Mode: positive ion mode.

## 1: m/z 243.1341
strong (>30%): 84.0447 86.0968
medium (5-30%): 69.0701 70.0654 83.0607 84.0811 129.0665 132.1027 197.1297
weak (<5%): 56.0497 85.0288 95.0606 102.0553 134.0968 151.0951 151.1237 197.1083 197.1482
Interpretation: The ion is C11H19N2O4+. Class: Carboxylic acids and derivatives. It comes off at 1.9 min.
Fragment ions: 56.0497 C3H6N+ loss of C8H13NO4 | 69.0701 C5H9+ loss of C6H10N2O4 | 70.0654 C4H8N+ loss of C7H11NO4 | 83.0607 C4H7N2+ loss of C7H12O4 | 84.0447 C4H6NO+ loss of C7H13NO3 | 84.0811 C5H10N+ loss of C6H9NO4 | 86.0968 C5H12N+ loss of C6H7NO4 | 129.0665 C5H9N2O2+ loss of C6H10O2 | 132.1027 C6H14NO2+ loss of C5H5NO2

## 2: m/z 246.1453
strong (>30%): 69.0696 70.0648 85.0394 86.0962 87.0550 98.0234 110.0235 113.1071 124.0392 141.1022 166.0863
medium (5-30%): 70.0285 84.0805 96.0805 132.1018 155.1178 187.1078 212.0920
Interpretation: C10H20N3O4+; most likely C10H19N3O4 as [M+H]+. No structure assigned. Class: Carboxylic acids and derivatives. It comes off at 1.9 min.
Fragment ions: 69.0696 C5H9+ loss of C5H11N3O4 | 70.0285 C3H4NO+ loss of C7H16N2O3 | 70.0648 C4H8N+ loss of C6H12N2O4 | 84.0805 C5H10N+ loss of C5H10N2O4 | 85.0394 C3H5N2O+ loss of C7H15NO3 | 86.0962 C5H12N+ loss of C5H8N2O4 | 87.0550 C3H7N2O+ loss of C7H13NO3 | 96.0805 C6H10N+ loss of C4H10N2O4 | 98.0234 C4H4NO2+ loss of C6H16N2O2 | 110.0235 C5H4NO2+ loss of C5H16N2O2 | 113.1071 C6H13N2+ loss of C4H7NO4 | 124.0392 C6H6NO2+ loss of C4H14N2O2 | 132.1018 C6H14NO2+ loss of C4H6N2O2 | 141.1022 C7H13N2O+ loss of C3H7NO3 | 155.1178 C8H15N2O+ loss of C2H5NO3 | 166.0863 C9H12NO2+ loss of CH8N2O2 | 187.1078 C8H15N2O3+ loss of C2H5NO
Candidates for C10H19N3O4 [M+H]+, with the chance of each: Asparaginyl-Isoleucine, CCC(C)C(NC(=O)C(N)CC(N)=O)C(=O)O: 18% | Asn-Leu, CC(C)CC(NC(=O)C(N)CC(N)=O)C(=O)O: 4% | other: 78%

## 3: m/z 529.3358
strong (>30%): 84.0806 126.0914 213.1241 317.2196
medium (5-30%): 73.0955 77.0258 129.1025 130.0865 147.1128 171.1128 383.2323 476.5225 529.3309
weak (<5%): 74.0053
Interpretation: C24H45N6O7+; most likely C24H44N6O7 as [M+H]+. No structure assigned. It comes off at 1.9 min.
Fragment ions: 84.0806 C5H10N+ | 126.0914 C7H12NO+ | 129.1025 C6H13N2O+ | 130.0865 C6H12NO2+ | 147.1128 C6H15N2O2+ | 171.1128 C8H15N2O2+ | 213.1241 C10H17N2O3+ | 529.3309 precursor

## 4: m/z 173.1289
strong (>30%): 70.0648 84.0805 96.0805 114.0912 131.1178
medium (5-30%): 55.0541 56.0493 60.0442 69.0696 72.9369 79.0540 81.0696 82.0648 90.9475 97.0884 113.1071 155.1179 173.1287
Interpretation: The ion is C8H17N2O2+. It comes off at 1.9 min.
Fragment ions: 55.0541 C4H7+ loss of C4H10N2O2 | 56.0493 C3H6N+ loss of C5H11NO2 | 60.0442 C2H6NO+ loss of C6H11NO | 69.0696 C5H9+ loss of C3H8N2O2 | 70.0648 C4H8N+ loss of C4H9NO2 | 79.0540 C6H7+ loss of C2H10N2O2 | 81.0696 C6H9+ loss of C2H8N2O2 | 82.0648 C5H8N+ loss of C3H9NO2 | 84.0805 C5H10N+ loss of C3H7NO2 | 96.0805 C6H10N+ loss of C2H7NO2 | 113.1071 C6H13N2+ loss of C2H4O2 | 114.0912 C6H12NO+ loss of C2H5NO | 131.1178 C6H15N2O+ loss of C2H2O | 155.1179 C8H15N2O+ loss of H2O | 173.1287 precursor

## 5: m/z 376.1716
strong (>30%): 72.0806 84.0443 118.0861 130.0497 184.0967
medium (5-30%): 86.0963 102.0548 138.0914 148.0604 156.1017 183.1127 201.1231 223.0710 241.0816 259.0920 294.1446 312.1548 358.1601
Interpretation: C15H26N3O8+; most likely C15H25N3O8 as [M+H]+. No structure assigned. It comes off at 1.9 min.
Fragment ions: 72.0806 C4H10N+ | 84.0443 C4H6NO+ | 86.0963 C5H12N+ | 102.0548 C4H8NO2+ | 118.0861 C5H12NO2+ | 130.0497 C5H8NO3+ | 138.0914 C8H12NO+ | 148.0604 C5H10NO4+ | 156.1017 C8H14NO2+ | 183.1127 C9H15N2O2+ loss of C6H11NO6 | 184.0967 C9H14NO3+ loss of C6H12N2O5 | 201.1231 C9H17N2O3+ loss of C6H9NO5 | 241.0816 C10H13N2O5+ loss of C5H13NO3 | 259.0920 C10H15N2O6+ loss of C5H11NO2 | 294.1446 C14H20N3O4+ loss of CH6O4 | 312.1548 C14H22N3O5+ loss of CH2O2 + H2O | 358.1601 C15H24N3O7+ loss of H2O
Candidates for C15H25N3O8 [M+H]+, with the chance of each: Glu-Glu-Val, CC(C)C(NC(=O)C(CCC(=O)O)NC(=O)C(N)CCC(=O)O)C(=O)O: 6% | CC(C)C(NC(=O)CCC(N)C(=O)NC(CCC(=O)O)C(=O)O)C(=O)O (in silico): 5% | other: 89%

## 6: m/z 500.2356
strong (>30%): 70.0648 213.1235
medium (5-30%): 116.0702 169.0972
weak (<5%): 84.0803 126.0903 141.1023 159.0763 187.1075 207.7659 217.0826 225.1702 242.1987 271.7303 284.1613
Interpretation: C21H34N5O9+; most likely C21H33N5O9 as [M+H]+. No structure assigned. It comes off at 1.9 min.
Fragment ions: 70.0648 C4H8N+ | 116.0702 C5H10NO2+ | 159.0763 C6H11N2O3+ | 169.0972 C8H13N2O2+ | 213.1235 C10H17N2O3+
Candidates for C21H33N5O9 [M+H]+, with the chance of each: CC(NC(=O)C(N)CC(=O)O)C(=O)NC(C(=O)N1CCCC1C(=O)N1CCCC1C(=O)O)C(C)O (in silico): 13% | other: 87%

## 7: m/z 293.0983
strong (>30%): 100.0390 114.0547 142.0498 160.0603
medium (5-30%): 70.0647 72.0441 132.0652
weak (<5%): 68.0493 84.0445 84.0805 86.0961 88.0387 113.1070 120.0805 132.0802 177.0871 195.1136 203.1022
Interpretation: Neutral formula C10H16N2O8 ([M+H]+); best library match EDDS, SMILES O=C(O)CC(NCCNC(CC(=O)O)C(=O)O)C(=O)O. Isomers are not excluded. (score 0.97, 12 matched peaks). It comes off at 2.0 min.
Fragment ions: 68.0493 C4H6N+ | 70.0647 C4H8N+ | 72.0441 C3H6NO+ | 88.0387 C3H6NO2+ | 100.0390 C4H6NO2+ loss of C6H11NO6 | 113.1070 C6H13N2+ loss of C4H4O8 | 114.0547 C5H8NO2+ loss of C5H9NO6 | 132.0652 C5H10NO3+ loss of C5H7NO5 | 142.0498 C6H8NO3+ loss of C4H9NO5 | 160.0603 C6H10NO4+ from *CCNC(CC(=O)O)C(=O)O | 177.0871 C6H13N2O4+ from *NCCNC(CC(=O)O)C(=O)O | 203.1022 C8H15N2O4+ loss of C2H2O4

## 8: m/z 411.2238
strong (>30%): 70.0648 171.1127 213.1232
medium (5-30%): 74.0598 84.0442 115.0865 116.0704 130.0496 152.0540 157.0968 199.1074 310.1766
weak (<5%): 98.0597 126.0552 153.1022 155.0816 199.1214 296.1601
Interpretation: C19H31N4O6+; most likely C19H30N4O6 as [M+H]+. No structure assigned. Class: Polypeptides. It comes off at 2.0 min.
Fragment ions: 70.0648 C4H8N+ | 74.0598 C3H8NO+ | 84.0442 C4H6NO+ | 98.0597 C5H8NO+ | 115.0865 C5H11N2O+ | 116.0704 C5H10NO2+ | 130.0496 C5H8NO3+ | 157.0968 C7H13N2O2+ | 171.1127 C8H15N2O2+ | 199.1074 C9H15N2O3+ | 213.1232 C10H17N2O3+ loss of C9H14N2O3 | 296.1601 C14H22N3O4+ loss of C5H9NO2 | 310.1766 C15H24N3O4+ loss of C4H7NO2
Candidates for C19H30N4O6 [M+H]+, with the chance of each: CC(O)C(N)C(=O)N1CCCC1C(=O)N1CCCC1C(=O)N1CCCC1C(=O)O (in silico): 22% | other: 78%

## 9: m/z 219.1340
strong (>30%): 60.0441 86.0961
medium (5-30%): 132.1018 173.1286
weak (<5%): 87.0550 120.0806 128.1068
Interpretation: Putatively Serylleucine (C9H18N2O4, [M+H]+): CC(C)CC(NC(=O)C(N)CO)C(=O)O A positional isomer or stereoisomer could give the same spectrum. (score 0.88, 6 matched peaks). It comes off at 2.0 min.
Fragment ions: 60.0441 C2H6NO+ loss of C7H13NO3 | 86.0961 C5H12N+ loss of C4H7NO4 | 87.0550 C3H7N2O+ loss of C6H12O3 | 128.1068 C7H14NO+ loss of C2H5NO3 | 132.1018 C6H14NO2+ loss of C3H5NO2 | 173.1286 C8H17N2O2+ loss of CH2O2

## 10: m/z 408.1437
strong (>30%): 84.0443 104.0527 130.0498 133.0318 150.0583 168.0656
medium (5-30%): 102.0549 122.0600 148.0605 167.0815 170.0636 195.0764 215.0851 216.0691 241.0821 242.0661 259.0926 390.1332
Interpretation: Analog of gamma-Glutamylmethionine (CSCCC(NC(=O)CCC(N)C(=O)O)C(=O)O); mass difference +129.0426, +C5H7NO3. Ion C15H26N3O8S+, neutral C15H25N3O8S. Suggests a glutamyl residue added. The scaffold is a hypothesis. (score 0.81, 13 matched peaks). It comes off at 2.0 min.
Fragment ions: 84.0443 C4H6NO+ | 102.0549 C4H8NO2+ | 104.0527 C4H10NS+ | 122.0600 C7H8NO+ | 130.0498 C5H8NO3+ | 133.0318 C5H9O2S+ | 150.0583 C5H12NO2S+ | 168.0656 C8H10NO3+ | 170.0636 C8H12NOS+ | 216.0691 C9H14NO3S+ loss of C6H12N2O5 | 259.0926 C10H15N2O6+ loss of C5H11NO2S | 390.1332 C15H24N3O7S+ loss of H2O

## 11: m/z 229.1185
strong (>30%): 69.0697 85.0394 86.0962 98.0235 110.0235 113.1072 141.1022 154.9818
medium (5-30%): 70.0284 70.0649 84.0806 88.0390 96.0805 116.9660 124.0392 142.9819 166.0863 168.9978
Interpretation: C10H17N2O4+; most likely C10H16N2O4 as [M+H]+. No structure assigned. Class: Carboxylic acids and derivatives. It comes off at 2.0 min.
Fragment ions: 69.0697 C5H9+ loss of C5H8N2O4 | 70.0284 C3H4NO+ loss of C7H13NO3 | 70.0649 C4H8N+ loss of C6H9NO4 | 84.0806 C5H10N+ loss of C5H7NO4 | 85.0394 C3H5N2O+ loss of C7H12O3 | 86.0962 C5H12N+ loss of C5H5NO4 | 88.0390 C3H6NO2+ loss of C7H11NO2 | 96.0805 C6H10N+ loss of C4H7NO4 | 98.0235 C4H4NO2+ loss of C6H13NO2 | 110.0235 C5H4NO2+ loss of C5H13NO2 | 113.1072 C6H13N2+ loss of C4H4O4 | 124.0392 C6H6NO2+ loss of C4H11NO2 | 141.1022 C7H13N2O+ loss of C3H4O3 | 166.0863 C9H12NO2+ loss of CH5NO2

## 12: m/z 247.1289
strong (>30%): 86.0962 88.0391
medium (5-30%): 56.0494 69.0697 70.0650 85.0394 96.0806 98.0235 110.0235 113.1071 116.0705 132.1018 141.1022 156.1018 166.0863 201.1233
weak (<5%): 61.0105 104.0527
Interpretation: Level 3: C10H18N2O5 | [M+H]+ | aspartylleucine or isomer | OC(=O)CC(N)C(=O)NC(CC(C)C)C(=O)O. It comes off at 2.0 min.
Fragment ions: 56.0494 C3H6N+ loss of C7H13NO5 | 69.0697 C5H9+ loss of C5H10N2O5 | 70.0650 C4H8N+ loss of C6H11NO5 | 85.0394 C3H5N2O+ loss of C7H14O4 | 86.0962 C5H12N+ loss of C5H7NO5 | 88.0391 C3H6NO2+ loss of C7H13NO3 | 98.0235 C4H4NO2+ loss of C6H15NO3 | 110.0235 C5H4NO2+ loss of C5H15NO3 | 113.1071 C6H13N2+ loss of C4H6O5 | 116.0705 C5H10NO2+ loss of C5H9NO3 | 132.1018 C6H14NO2+ loss of C4H5NO3 | 141.1022 C7H13N2O+ loss of C3H6O4 | 156.1018 C8H14NO2+ loss of C2H5NO3 | 166.0863 C9H12NO2+ loss of CH7NO3 | 201.1233 C9H17N2O3+ loss of CH2O2

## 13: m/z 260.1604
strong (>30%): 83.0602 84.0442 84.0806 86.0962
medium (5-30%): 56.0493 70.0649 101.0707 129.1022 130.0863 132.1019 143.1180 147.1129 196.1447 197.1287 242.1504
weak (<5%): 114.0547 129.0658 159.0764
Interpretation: C11H22N3O4+; most likely C11H21N3O4 as [M+H]+. No structure assigned. Class: Carboxylic acids and derivatives. It comes off at 2.0 min.
Fragment ions: 56.0493 C3H6N+ | 70.0649 C4H8N+ loss of C7H14N2O4 | 83.0602 C4H7N2+ loss of C7H15NO4 | 84.0442 C4H6NO+ loss of C7H16N2O3 | 84.0806 C5H10N+ loss of C6H12N2O4 | 86.0962 C5H12N+ loss of C6H10N2O4 | 101.0707 C4H9N2O+ loss of C7H13NO3 | 129.0658 C5H9N2O2+ loss of C6H13NO2 | 129.1022 C6H13N2O+ loss of C5H9NO3 | 130.0863 C6H12NO2+ loss of C5H10N2O2 | 132.1019 C6H14NO2+ loss of C5H8N2O2 | 143.1180 C7H15N2O+ loss of C4H7NO3 | 147.1129 C6H15N2O2+ loss of C5H7NO2 | 196.1447 C10H18N3O+ loss of CH2O2 + H2O | 197.1287 C10H17N2O2+ loss of CH5NO2 | 242.1504 C11H20N3O3+ loss of H2O

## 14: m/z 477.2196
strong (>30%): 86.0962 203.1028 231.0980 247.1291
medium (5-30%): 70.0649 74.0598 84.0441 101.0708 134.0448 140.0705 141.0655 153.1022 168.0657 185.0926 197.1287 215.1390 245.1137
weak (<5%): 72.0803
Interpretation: C19H33N4O10+; most likely C19H32N4O10 as [M+H]+. No structure assigned. Class: Polypeptides. It comes off at 2.1 min.
Fragment ions: 70.0649 C4H8N+ | 72.0803 C4H10N+ | 74.0598 C3H8NO+ | 84.0441 C4H6NO+ | 86.0962 C5H12N+ | 101.0708 C4H9N2O+ | 134.0448 C4H8NO4+ | 140.0705 C7H10NO2+ | 141.0655 C6H9N2O2+ | 153.1022 C8H13N2O+ | 168.0657 C8H10NO3+ | 185.0926 C8H13N2O3+ | 197.1287 C10H17N2O2+ | 203.1028 C8H15N2O4+ | 215.1390 C10H19N2O3+ | 231.0980 C9H15N2O5+ | 245.1137 C10H17N2O5+ | 247.1291 C10H19N2O5+

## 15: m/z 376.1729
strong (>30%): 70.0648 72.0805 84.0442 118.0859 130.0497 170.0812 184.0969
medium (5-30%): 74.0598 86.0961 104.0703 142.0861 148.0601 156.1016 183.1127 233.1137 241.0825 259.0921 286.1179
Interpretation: C15H26N3O8+; most likely C15H25N3O8 as [M+H]+. No structure assigned. It comes off at 2.1 min.
Fragment ions: 70.0648 C4H8N+ | 72.0805 C4H10N+ | 74.0598 C3H8NO+ | 84.0442 C4H6NO+ | 86.0961 C5H12N+ | 104.0703 C4H10NO2+ | 118.0859 C5H12NO2+ | 130.0497 C5H8NO3+ | 142.0861 C7H12NO2+ | 148.0601 C5H10NO4+ | 156.1016 C8H14NO2+ | 170.0812 C8H12NO3+ | 183.1127 C9H15N2O2+ loss of C6H11NO6 | 184.0969 C9H14NO3+ loss of C6H12N2O5 | 233.1137 C9H17N2O5+ loss of C6H9NO3 | 241.0825 C10H13N2O5+ loss of C5H13NO3 | 259.0921 C10H15N2O6+ loss of C5H11NO2 | 286.1179 C15H16N3O3+ loss of H10O5
Candidates for C15H25N3O8 [M+H]+, with the chance of each: Glu-Glu-Val, CC(C)C(NC(=O)C(CCC(=O)O)NC(=O)C(N)CCC(=O)O)C(=O)O: 6% | CC(C)C(NC(=O)CCC(N)C(=O)NC(CCC(=O)O)C(=O)O)C(=O)O (in silico): 5% | other: 89%

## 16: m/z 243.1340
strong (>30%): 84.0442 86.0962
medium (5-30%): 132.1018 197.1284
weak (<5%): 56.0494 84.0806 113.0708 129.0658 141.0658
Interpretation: The ion is C11H19N2O4+. Class: Carboxylic acids and derivatives. It comes off at 2.2 min.
Fragment ions: 84.0442 C4H6NO+ loss of C7H13NO3 | 86.0962 C5H12N+ loss of C6H7NO4 | 132.1018 C6H14NO2+ loss of C5H5NO2 | 197.1284 C10H17N2O2+ loss of CH2O2

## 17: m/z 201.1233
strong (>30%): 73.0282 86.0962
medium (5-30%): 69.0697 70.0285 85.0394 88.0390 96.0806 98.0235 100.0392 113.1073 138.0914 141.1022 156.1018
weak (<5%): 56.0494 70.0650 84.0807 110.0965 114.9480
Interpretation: The ion is C9H17N2O3+. Possibly formed in the source. It comes off at 2.2 min.
Fragment ions: 56.0494 C3H6N+ loss of C6H11NO3 | 69.0697 C5H9+ loss of C4H8N2O3 | 70.0285 C3H4NO+ loss of C6H13NO2 | 70.0650 C4H8N+ loss of C5H9NO3 | 73.0282 C3H5O2+ loss of C6H12N2O | 84.0807 C5H10N+ loss of C4H7NO3 | 85.0394 C3H5N2O+ loss of C6H12O2 | 86.0962 C5H12N+ loss of C4H5NO3 | 88.0390 C3H6NO2+ loss of C6H11NO | 96.0806 C6H10N+ loss of C3H7NO3 | 98.0235 C4H4NO2+ loss of C5H13NO | 100.0392 C4H6NO2+ loss of C5H11NO | 110.0965 C7H12N+ loss of C2H5NO3 | 113.1073 C6H13N2+ loss of C3H4O3 | 138.0914 C8H12NO+ loss of CH5NO2 | 141.1022 C7H13N2O+ loss of C2H4O2 | 156.1018 C8H14NO2+ loss of CH3NO

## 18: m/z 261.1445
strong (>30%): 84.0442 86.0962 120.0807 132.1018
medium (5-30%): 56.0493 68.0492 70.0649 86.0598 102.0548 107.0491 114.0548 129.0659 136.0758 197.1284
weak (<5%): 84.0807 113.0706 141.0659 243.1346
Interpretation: C11H21N2O5+; most likely C11H20N2O5 as [M+H]+. No structure assigned. Class: Carboxylic acids and derivatives. It comes off at 2.2 min.
Fragment ions: 56.0493 C3H6N+ | 68.0492 C4H6N+ loss of C7H15NO5 | 70.0649 C4H8N+ loss of C7H13NO5 | 84.0442 C4H6NO+ loss of C7H15NO4 | 84.0807 C5H10N+ loss of C6H11NO5 | 86.0598 C4H8NO+ loss of C7H13NO4 | 86.0962 C5H12N+ loss of C6H9NO5 | 102.0548 C4H8NO2+ loss of C7H13NO3 | 107.0491 C7H7O+ loss of C4H14N2O4 | 114.0548 C5H8NO2+ loss of C6H13NO3 | 120.0807 C8H10N+ loss of C3H11NO5 | 129.0659 C5H9N2O2+ loss of C6H12O3 | 132.1018 C6H14NO2+ loss of C5H7NO3 | 136.0758 C8H10NO+ loss of C3H11NO4 | 197.1284 C10H17N2O2+ loss of CH2O2 + H2O
Candidates for C11H20N2O5 [M+H]+, with the chance of each: Glu-Leu, CC(C)CC(NC(=O)C(N)CCC(=O)O)C(=O)O: 28% | glutamylisoleucine, CCC(C)C(NC(=O)C(N)CCC(=O)O)C(=O)O: 6% | other: 66%

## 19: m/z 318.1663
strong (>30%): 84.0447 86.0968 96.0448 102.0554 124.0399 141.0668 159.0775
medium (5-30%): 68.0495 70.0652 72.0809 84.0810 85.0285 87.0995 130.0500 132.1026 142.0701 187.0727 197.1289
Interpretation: C13H24N3O6+; most likely C13H23N3O6 as [M+H]+. No structure assigned. Class: Carboxylic acids and derivatives. It comes off at 2.2 min.
Fragment ions: 68.0495 C4H6N+ | 70.0652 C4H8N+ | 72.0809 C4H10N+ | 84.0447 C4H6NO+ | 84.0810 C5H10N+ | 85.0285 C4H5O2+ | 86.0968 C5H12N+ | 96.0448 C5H6NO+ | 102.0554 C4H8NO2+ | 124.0399 C6H6NO2+ loss of C7H18N2O4 | 130.0500 C5H8NO3+ loss of C8H16N2O3 | 132.1026 C6H14NO2+ loss of C7H10N2O4 | 197.1289 C10H17N2O2+ loss of C3H7NO4
Candidates for C13H23N3O6 [M+H]+, with the chance of each: Gly-Glu-Leu, CC(C)CC(NC(=O)C(CCC(=O)O)NC(=O)CN)C(=O)O: 12% | Gly-Glu-Ile, CCC(C)C(NC(=O)C(CCC(=O)O)NC(=O)CN)C(=O)O: 8% | other: 80%

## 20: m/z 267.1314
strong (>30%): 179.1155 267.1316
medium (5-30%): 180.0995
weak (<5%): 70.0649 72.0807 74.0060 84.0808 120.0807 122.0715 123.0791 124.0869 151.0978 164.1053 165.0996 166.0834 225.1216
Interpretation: C11H20N2NaO4+; most likely C11H20N2O4 as [M+Na]+. No structure assigned. Class: Carboxylic acids and derivatives. It comes off at 2.3 min.
Fragment ions: 179.1155 C8H16N2NaO+ loss of C3H4O3 | 180.0995 C8H15NNaO2+ loss of C3H5NO2 | 225.1216 C9H18N2NaO3+ loss of C2H2O | 267.1316 precursor
Candidates for C11H20N2O4 [M+Na]+, with the chance of each: CC(=O)NCCCCCC(NC(C)=O)C(=O)O (in silico): 8% | CC(=O)NC(CCCCN(C)C(C)=O)C(=O)O (in silico): 7% | other: 85%

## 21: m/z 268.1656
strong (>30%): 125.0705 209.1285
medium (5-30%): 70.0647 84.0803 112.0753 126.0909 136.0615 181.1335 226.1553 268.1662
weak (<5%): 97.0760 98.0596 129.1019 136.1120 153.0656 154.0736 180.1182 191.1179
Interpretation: C13H22N3O3+; most likely C13H21N3O3 as [M+H]+. No structure assigned. It comes off at 2.3 min.
Fragment ions: 70.0647 C4H8N+ loss of C9H14N2O3 | 84.0803 C5H10N+ loss of C8H12N2O3 | 112.0753 C6H10NO+ loss of C7H12N2O2 | 125.0705 C6H9N2O+ loss of C7H13NO2 | 126.0909 C7H12NO+ loss of C6H10N2O2 | 181.1335 C10H17N2O+ loss of C3H5NO2 | 209.1285 C11H17N2O2+ loss of C2H5NO | 226.1553 C11H20N3O2+ loss of C2H2O | 268.1662 precursor
Candidates for C13H21N3O3 [M+H]+, with the chance of each: CC(=O)NCCCCC1NC(=O)C2CCCN2C1=O (in silico): 21% | other: 79%

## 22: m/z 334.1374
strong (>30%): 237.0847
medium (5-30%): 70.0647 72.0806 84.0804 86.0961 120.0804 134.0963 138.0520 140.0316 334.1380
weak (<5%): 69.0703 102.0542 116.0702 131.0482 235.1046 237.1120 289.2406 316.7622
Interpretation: C14H21N3NaO5+; most likely C14H21N3O5 as [M+Na]+. No structure assigned. It comes off at 2.3 min.
Fragment ions: 70.0647 C4H8N+ | 72.0806 C4H10N+ | 84.0804 C5H10N+ | 86.0961 C5H12N+ | 120.0804 C8H10N+ | 134.0963 C9H12N+ | 138.0520 C5H9NNaO2+ loss of C9H12N2O3 | 140.0316 C4H7NNaO3+ loss of C10H14N2O2 | 237.0847 C9H14N2NaO4+ loss of C5H7NO | 237.1120 C13H17O4+ loss of CH4N3NaO | 334.1380 precursor
Candidates for C14H21N3O5 [M+Na]+, with the chance of each: CC(=O)NCC(=O)N1CCCC1C(=O)N1CCCC1C(=O)O (in silico): 15% | CC(NC=O)C(=O)N1CCCC1C(=O)N1CCCC1C(=O)O (in silico): 4% | other: 81%

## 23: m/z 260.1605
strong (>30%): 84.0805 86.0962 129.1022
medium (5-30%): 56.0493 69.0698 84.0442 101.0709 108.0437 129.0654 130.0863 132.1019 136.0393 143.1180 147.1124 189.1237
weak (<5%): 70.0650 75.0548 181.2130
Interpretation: C11H22N3O4+; most likely C11H21N3O4 as [M+H]+. No structure assigned. It comes off at 2.3 min.
Fragment ions: 56.0493 C3H6N+ | 69.0698 C5H9+ loss of C6H13N3O4 | 70.0650 C4H8N+ loss of C7H14N2O4 | 75.0548 C2H7N2O+ loss of C9H15NO3 | 84.0442 C4H6NO+ loss of C7H16N2O3 | 84.0805 C5H10N+ loss of C6H12N2O4 | 86.0962 C5H12N+ loss of C6H10N2O4 | 101.0709 C4H9N2O+ loss of C7H13NO3 | 108.0437 C6H6NO+ loss of C5H16N2O3 | 129.0654 C5H9N2O2+ loss of C6H13NO2 | 129.1022 C6H13N2O+ loss of C5H9NO3 | 130.0863 C6H12NO2+ loss of C5H10N2O2 | 132.1019 C6H14NO2+ loss of C5H8N2O2 | 136.0393 C7H6NO2+ loss of C4H16N2O2 | 143.1180 C7H15N2O+ loss of C4H7NO3 | 147.1124 C6H15N2O2+ loss of C5H7NO2 | 189.1237 C8H17N2O3+ loss of C3H5NO
Candidates for C11H21N3O4 [M+H]+, with the chance of each: Ala-Gly-Ile, CCC(C)C(NC(=O)CNC(=O)C(C)N)C(=O)O: 11% | Ala-Gly-Leu, CC(C)CC(NC(=O)CNC(=O)C(C)N)C(=O)O: 3% | other: 86%

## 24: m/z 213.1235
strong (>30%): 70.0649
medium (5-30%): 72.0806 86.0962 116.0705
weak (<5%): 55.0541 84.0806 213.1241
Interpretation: The ion is C10H17N2O3+. Class: Carboxylic acids and derivatives. It comes off at 2.4 min.
Fragment ions: 70.0649 C4H8N+ loss of C6H9NO3 | 72.0806 C4H10N+ loss of C6H7NO3 | 86.0962 C5H12N+ loss of C5H5NO3 | 116.0705 C5H10NO2+ loss of C5H7NO | 213.1241 precursor

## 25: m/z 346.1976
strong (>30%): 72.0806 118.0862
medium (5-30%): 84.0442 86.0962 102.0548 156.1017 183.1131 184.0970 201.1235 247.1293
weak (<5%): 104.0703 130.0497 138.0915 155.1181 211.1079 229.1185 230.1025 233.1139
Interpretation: C15H28N3O6+; most likely C15H27N3O6 as [M+H]+. No structure assigned. Class: Polypeptides. It comes off at 2.4 min.
Fragment ions: 72.0806 C4H10N+ | 84.0442 C4H6NO+ | 86.0962 C5H12N+ | 102.0548 C4H8NO2+ | 104.0703 C4H10NO2+ | 118.0862 C5H12NO2+ | 138.0915 C8H12NO+ | 156.1017 C8H14NO2+ loss of C7H14N2O4 | 183.1131 C9H15N2O2+ loss of C6H13NO4 | 184.0970 C9H14NO3+ loss of C6H14N2O3 | 201.1235 C9H17N2O3+ loss of C6H11NO3 | 233.1139 C9H17N2O5+ loss of C6H11NO | 247.1293 C10H19N2O5+ loss of C5H9NO
Candidates for C15H27N3O6 [M+H]+, with the chance of each: Glu-Val-Val, CC(C)C(NC(=O)C(NC(=O)C(N)CCC(=O)O)C(C)C)C(=O)O: 49% | Val-Glu-Val, CC(C)C(N)C(=O)NC(CCC(=O)O)C(=O)NC(C(=O)O)C(C)C: 6% | other: 45%

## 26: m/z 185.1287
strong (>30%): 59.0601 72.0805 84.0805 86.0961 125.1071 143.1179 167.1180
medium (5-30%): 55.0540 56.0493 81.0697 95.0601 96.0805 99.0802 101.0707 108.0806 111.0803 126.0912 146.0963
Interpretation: The ion is C9H17N2O2+. It comes off at 2.4 min.
Fragment ions: 55.0540 C4H7+ loss of C5H10N2O2 | 56.0493 C3H6N+ loss of C6H11NO2 | 59.0601 C2H7N2+ loss of C7H10O2 | 72.0805 C4H10N+ loss of C5H7NO2 | 81.0697 C6H9+ loss of C3H8N2O2 | 84.0805 C5H10N+ loss of C4H7NO2 | 86.0961 C5H12N+ loss of C4H5NO2 | 95.0601 C5H7N2+ loss of C4H10O2 | 96.0805 C6H10N+ loss of C3H7NO2 | 99.0802 C6H11O+ loss of C3H6N2O | 101.0707 C4H9N2O+ loss of C5H8O | 108.0806 C7H10N+ loss of C2H7NO2 | 111.0803 C7H11O+ loss of C2H6N2O | 125.1071 C7H13N2+ loss of C2H4O2 | 126.0912 C7H12NO+ loss of C2H5NO | 143.1179 C7H15N2O+ loss of C2H2O | 167.1180 C9H15N2O+ loss of H2O

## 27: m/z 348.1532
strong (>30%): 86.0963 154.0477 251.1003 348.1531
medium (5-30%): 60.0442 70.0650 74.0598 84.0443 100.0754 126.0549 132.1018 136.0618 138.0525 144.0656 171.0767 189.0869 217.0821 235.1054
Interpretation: C15H23N3NaO5+; most likely C15H23N3O5 as [M+Na]+. No structure assigned. It comes off at 2.4 min.
Fragment ions: 60.0442 C2H6NO+ | 70.0650 C4H8N+ | 74.0598 C3H8NO+ | 84.0443 C4H6NO+ | 86.0963 C5H12N+ | 100.0754 C5H10NO+ | 126.0549 C6H8NO2+ | 132.1018 C6H14NO2+ | 138.0525 C5H9NNaO2+ | 144.0656 C6H10NO3+ | 154.0477 C5H9NNaO3+ loss of C10H14N2O2 | 171.0767 C7H11N2O3+ loss of C8H12NNaO2 | 189.0869 C7H13N2O4+ loss of C8H10NNaO | 217.0821 C8H13N2O5+ loss of C7H10NNa | 235.1054 C10H16N2NaO3+ loss of C5H7NO2 | 251.1003 C10H16N2NaO4+ loss of C5H7NO | 348.1531 precursor
Candidates for C15H23N3O5 [M+Na]+, with the chance of each: O=C(O)C1CCCN1C(=O)C1CCCN1C(=O)C1CC(O)CN1: 17% | CC(=O)NC(C)C(=O)N1CCCC1C(=O)N1CCCC1C(=O)O (in silico): 5% | other: 78%

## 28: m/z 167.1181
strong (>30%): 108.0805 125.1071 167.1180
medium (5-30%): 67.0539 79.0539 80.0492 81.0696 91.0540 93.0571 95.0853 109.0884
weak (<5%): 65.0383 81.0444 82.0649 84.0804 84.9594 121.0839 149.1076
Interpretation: The ion is C9H15N2O+. It comes off at 2.5 min.
Fragment ions: 67.0539 C5H7+ loss of C4H8N2O | 79.0539 C6H7+ loss of C3H8N2O | 80.0492 C5H6N+ loss of C4H9NO | 81.0444 C4H5N2+ loss of C5H10O | 81.0696 C6H9+ loss of C3H6N2O | 91.0540 C7H7+ loss of C2H8N2O | 93.0571 C6H7N+• | 95.0853 C7H11+ loss of C2H4N2O | 108.0805 C7H10N+ loss of C2H5NO | 125.1071 C7H13N2+ loss of C2H2O | 167.1180 precursor

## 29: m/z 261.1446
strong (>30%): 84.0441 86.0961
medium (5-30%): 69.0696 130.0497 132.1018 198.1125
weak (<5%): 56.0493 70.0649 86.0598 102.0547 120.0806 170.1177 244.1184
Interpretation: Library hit: gamma-Glutamylleucine; C11H20N2O5; [M+H]+; CC(C)CC(NC(=O)CCC(N)C(=O)O)C(=O)O. A positional isomer or stereoisomer could give the same spectrum. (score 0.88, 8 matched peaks). It comes off at 2.5 min.
Fragment ions: 56.0493 C3H6N+ | 84.0441 C4H6NO+ loss of C7H15NO4 | 86.0598 C4H8NO+ loss of C7H13NO4 | 86.0961 C5H12N+ loss of C6H9NO5 | 102.0547 C4H8NO2+ loss of C7H13NO3 | 130.0497 C5H8NO3+ loss of C6H13NO2 | 132.1018 C6H14NO2+ loss of C5H7NO3 | 170.1177 C9H16NO2+ loss of C2H5NO3 | 198.1125 C10H16NO3+ loss of CH5NO2 | 244.1184 C11H18NO5+ loss of NH3

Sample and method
Organism or sample type: Amycolatopsis japonicum
MS platform: Orbitrap ID-X
Preparation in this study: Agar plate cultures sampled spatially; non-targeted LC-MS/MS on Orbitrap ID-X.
Setting: agar plate
Data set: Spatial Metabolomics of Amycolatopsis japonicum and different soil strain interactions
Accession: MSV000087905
